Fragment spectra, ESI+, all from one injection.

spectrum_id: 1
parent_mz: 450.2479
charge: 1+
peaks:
moz=216.1137 | height=100 | annotation=C14H16O2+•
moz=181.0853 | height=89 | annotation=C10H13O3+
moz=154.0622 | height=86 | annotation=C8H10O3+•
moz=138.0673 | height=76 | annotation=C8H10O2+•
moz=201.0902 | height=69 | annotation=C13H13O2+
moz=173.0958 | height=66 | annotation=C12H13O+
moz=169.0853 | height=32 | annotation=C9H13O3+
moz=220.1340 | height=30 | annotation=C13H18NO2+
moz=148.0521 | height=28 | annotation=C9H8O2+•
moz=166.0628 | height=23 | annotation=C9H10O3+•
-> The ion is C24H36NO7+. Class: Furanoid lignans.

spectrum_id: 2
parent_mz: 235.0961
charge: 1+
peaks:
moz=235.0962 | height=100 | annotation=C13H15O4+ precursor
moz=189.0908 | height=18 | annotation=C12H13O2+
moz=217.0853 | height=10 | annotation=C13H13O3+
moz=191.1063 | height=8 | annotation=C12H15O2+
moz=179.1066 | height=6 | annotation=C11H15O2+
moz=173.0959 | height=5 | annotation=C12H13O+
moz=216.1385 | height=5
moz=176.0828 | height=2 | annotation=C11H12O2+•
moz=159.0803 | height=2 | annotation=C11H11O+
moz=163.1115 | height=2 | annotation=C11H15O+
-> C13H15O4+; most likely C13H14O4 as [M+H]+. No structure assigned.

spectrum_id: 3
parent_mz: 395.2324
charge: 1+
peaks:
moz=335.2112 | height=100 | annotation=C22H27N2O+
moz=395.2317 | height=70 | annotation=C24H31N2O3+ precursor
moz=109.0647 | height=44 | annotation=C7H9O+
moz=216.1017 | height=39 | annotation=C13H14NO2+
moz=363.2066 | height=31 | annotation=C23H27N2O2+
moz=306.1845 | height=28 | annotation=C21H24NO+
moz=144.0807 | height=19 | annotation=C10H10N+
moz=324.1587 | height=14 | annotation=C20H22NO3+
moz=337.1900 | height=13
moz=184.0756 | height=12 | annotation=C12H10NO+
-> The ion is C24H31N2O3+. Class: Ibogan-type alkaloids.
